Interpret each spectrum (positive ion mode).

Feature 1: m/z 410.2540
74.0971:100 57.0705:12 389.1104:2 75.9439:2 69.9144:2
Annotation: Ion formula C22H36NO6+; adduct and structure open. It comes off at 7.3 min.
Annotated peaks: 57.0705 C4H9+ | 74.0971 C4H12N+

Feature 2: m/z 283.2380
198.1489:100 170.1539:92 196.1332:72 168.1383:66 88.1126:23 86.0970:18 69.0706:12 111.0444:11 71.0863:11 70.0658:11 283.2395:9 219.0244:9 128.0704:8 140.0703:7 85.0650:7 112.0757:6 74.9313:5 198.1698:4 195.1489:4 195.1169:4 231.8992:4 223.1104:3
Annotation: Ion C16H31N2O2+, likely [M+H]+ of C16H30N2O2; structure open. It comes off at 6.9 min.
Annotated peaks: 69.0706 C5H9+ | 70.0658 C4H8N+ | 71.0863 C5H11+ | 85.0650 C5H9O+ | 86.0970 C5H12N+ | 88.1126 C5H14N+ | 111.0444 C6H7O2+ | 112.0757 C6H10NO+ | 128.0704 C6H10NO2+ | 140.0703 C7H10NO2+ | 168.1383 C10H18NO+ | 170.1539 C10H20NO+ | 195.1489 C11H19N2O+ | 196.1332 C11H18NO2+ | 198.1489 C11H20NO2+ | 283.2395 C16H31N2O2+ (precursor)

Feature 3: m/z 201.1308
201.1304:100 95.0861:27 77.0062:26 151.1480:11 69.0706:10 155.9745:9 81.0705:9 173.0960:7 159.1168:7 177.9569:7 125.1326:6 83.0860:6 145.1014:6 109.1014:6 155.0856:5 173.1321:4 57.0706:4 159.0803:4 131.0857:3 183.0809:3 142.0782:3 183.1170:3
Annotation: Ion formula C11H21OS+; adduct and structure open. It comes off at 6.3 min.
Annotated peaks: 57.0706 C4H9+ | 69.0706 C5H9+ | 77.0062 C2H5OS+ | 81.0705 C6H9+ | 83.0860 C6H11+ | 95.0861 C7H11+ | 109.1014 C8H13+ | 125.1326 C9H17+ | 151.1480 C11H19+ | 201.1304 C11H21OS+ (precursor)

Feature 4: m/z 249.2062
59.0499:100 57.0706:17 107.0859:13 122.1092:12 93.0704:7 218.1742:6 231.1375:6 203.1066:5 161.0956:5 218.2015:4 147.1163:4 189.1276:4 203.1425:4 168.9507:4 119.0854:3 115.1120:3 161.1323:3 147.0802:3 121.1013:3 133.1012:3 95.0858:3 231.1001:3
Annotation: Ion C13H29O4+, likely [M+H]+ of C13H28O4; structure open. Likely class: Organooxygen compounds. It comes off at 7.1 min.
Annotated peaks: 57.0706 C4H9+ | 59.0499 C3H7O+ | 93.0704 C7H9+ | 107.0859 C8H11+ | 147.1163 C11H15+

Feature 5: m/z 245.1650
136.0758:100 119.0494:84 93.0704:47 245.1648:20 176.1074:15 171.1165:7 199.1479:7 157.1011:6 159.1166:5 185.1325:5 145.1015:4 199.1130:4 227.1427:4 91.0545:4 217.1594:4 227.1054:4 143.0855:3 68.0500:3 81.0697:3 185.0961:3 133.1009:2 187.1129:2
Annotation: Ion formula C15H21N2O+; adduct and structure open. It comes off at 7.3 min.
Annotated peaks: 93.0704 C7H9+ | 119.0494 C8H7O+ | 136.0758 C8H10NO+ | 145.1015 C11H13+ | 157.1011 C12H13+ | 159.1166 C12H15+ | 171.1165 C13H15+ | 176.1074 C11H14NO+ | 185.1325 C14H17+ | 245.1648 C15H21N2O+ (precursor)

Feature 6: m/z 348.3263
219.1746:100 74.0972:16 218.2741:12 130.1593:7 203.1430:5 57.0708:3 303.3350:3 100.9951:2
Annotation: Ion formula C23H42NO+; adduct and structure open. Likely class: Benzene and substituted derivatives. It comes off at 8.1 min.
Annotated peaks: 74.0972 C4H12N+ | 130.1593 C8H20N+ | 219.1746 C15H23O+

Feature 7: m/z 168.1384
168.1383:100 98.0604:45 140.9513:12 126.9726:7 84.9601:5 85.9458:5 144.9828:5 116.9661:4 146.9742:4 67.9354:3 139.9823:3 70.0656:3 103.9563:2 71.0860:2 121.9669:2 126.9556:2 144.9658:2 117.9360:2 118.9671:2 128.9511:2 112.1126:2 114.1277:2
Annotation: Ion formula C10H18NO+; adduct and structure open. It comes off at 7.5 min.
Annotated peaks: 70.0656 C4H8N+ | 71.0860 C5H11+ | 98.0604 C5H8NO+ | 168.1383 C10H18NO+ (precursor)

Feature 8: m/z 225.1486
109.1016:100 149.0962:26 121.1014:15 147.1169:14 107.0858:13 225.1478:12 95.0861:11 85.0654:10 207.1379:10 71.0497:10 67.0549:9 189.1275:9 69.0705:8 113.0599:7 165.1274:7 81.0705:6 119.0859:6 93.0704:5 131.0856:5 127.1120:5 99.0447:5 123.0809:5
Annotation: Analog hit: 3-hydroxy-4-decenoic acid | CCCCCC=CC(O)CC(=O)O | [M+H-H2O]+ | delta +56.0262 | +C3H4O. Ion formula C13H21O3+. The formula is firmer than the structure. It comes off at 6.3 min.
Annotated peaks: 67.0549 C5H7+ | 69.0705 C5H9+ | 71.0497 C4H7O+ | 81.0705 C6H9+ | 85.0654 C5H9O+ | 93.0704 C7H9+ | 95.0861 C7H11+ | 99.0447 C5H7O2+ | 107.0858 C8H11+ | 109.1016 C8H13+ | 113.0599 C6H9O2+ | 123.0809 C8H11O+ | 131.0856 C10H11+ | 149.0962 C10H13O+ | 165.1274 C11H17O+ | 189.1275 C13H17O+ | 207.1379 C13H19O2+ | 225.1478 C13H21O3+ (precursor)

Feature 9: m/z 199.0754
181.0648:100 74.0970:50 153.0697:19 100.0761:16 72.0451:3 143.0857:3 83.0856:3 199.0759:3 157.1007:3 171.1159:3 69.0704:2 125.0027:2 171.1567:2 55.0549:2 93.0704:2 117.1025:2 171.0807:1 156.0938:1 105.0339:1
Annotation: Ion C13H11O2+, likely [M+H]+ of C13H10O2; structure open. It comes off at 7.4 min.
Structure candidates for C13H10O2 [M+H]+, most likely first: Xanthydrol, OC1c2ccccc2Oc2ccccc21, p=5% | 4-phenylbenzoic-acid, O=C(O)c1ccc(-c2ccccc2)cc1, p=4% | 2-phenylbenzoic acid, O=C(O)c1ccccc1-c1ccccc1, p=3% | none of these, p=88%
Annotated peaks: 153.0697 C12H9+ | 181.0648 C13H9O+ | 199.0759 C13H11O2+ (precursor)

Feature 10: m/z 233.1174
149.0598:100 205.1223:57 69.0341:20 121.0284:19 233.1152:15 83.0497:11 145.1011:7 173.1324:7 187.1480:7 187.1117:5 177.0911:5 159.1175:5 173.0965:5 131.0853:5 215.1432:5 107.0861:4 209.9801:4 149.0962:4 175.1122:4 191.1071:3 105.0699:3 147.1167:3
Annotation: Ion formula C14H17O3+; adduct and structure open. Likely class: Organooxygen compounds. It comes off at 7.4 min.
Annotated peaks: 69.0341 C4H5O+ | 83.0497 C5H7O+ | 107.0861 C8H11+ | 121.0284 C7H5O2+ | 131.0853 C10H11+ | 145.1011 C11H13+ | 149.0598 C9H9O2+ | 149.0962 C10H13O+ | 159.1175 C12H15+ | 173.0965 C12H13O+ | 177.0911 C11H13O2+ | 187.1117 C13H15O+ | 205.1223 C13H17O2+ | 233.1152 C14H17O3+ (precursor)

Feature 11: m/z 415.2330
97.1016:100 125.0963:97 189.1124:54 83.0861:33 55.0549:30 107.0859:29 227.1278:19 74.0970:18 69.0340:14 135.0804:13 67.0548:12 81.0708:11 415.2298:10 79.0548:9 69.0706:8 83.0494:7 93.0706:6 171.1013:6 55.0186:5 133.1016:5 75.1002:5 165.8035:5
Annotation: Ion formula C21H35O8+; adduct and structure open. It comes off at 7.5 min.
Annotated peaks: 55.0186 C3H3O+ | 55.0549 C4H7+ | 67.0548 C5H7+ | 69.0340 C4H5O+ | 69.0706 C5H9+ | 79.0548 C6H7+ | 81.0708 C6H9+ | 83.0494 C5H7O+ | 83.0861 C6H11+ | 93.0706 C7H9+ | 97.1016 C7H13+ | 107.0859 C8H11+ | 125.0963 C8H13O+ | 133.1016 C10H13+ | 135.0804 C9H11O+ | 171.1013 C9H15O3+ | 189.1124 C9H17O4+ | 227.1278 C12H19O4+ | 415.2298 C21H35O8+ (precursor)

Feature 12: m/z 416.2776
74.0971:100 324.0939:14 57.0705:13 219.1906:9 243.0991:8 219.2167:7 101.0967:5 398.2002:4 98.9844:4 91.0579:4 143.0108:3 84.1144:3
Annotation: Ion formula C18H43NO7P+; adduct and structure open. It comes off at 7.4 min.
Annotated peaks: 57.0705 C4H9+ | 101.0967 C6H13O+ | 243.0991 C8H20O6P+

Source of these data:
Source given for the study: environmental samples
MS platform: Q Exactive
Run details: material: seawater dissolved organic matter (PPL extract); method: LC-MS/MS positive mode, Q Exactive; setting: shipboard incubation experiment
Study: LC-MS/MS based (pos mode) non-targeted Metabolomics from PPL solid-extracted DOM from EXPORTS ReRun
Keywords: dom, EXPORTS, Marine Metabolomics
MassIVE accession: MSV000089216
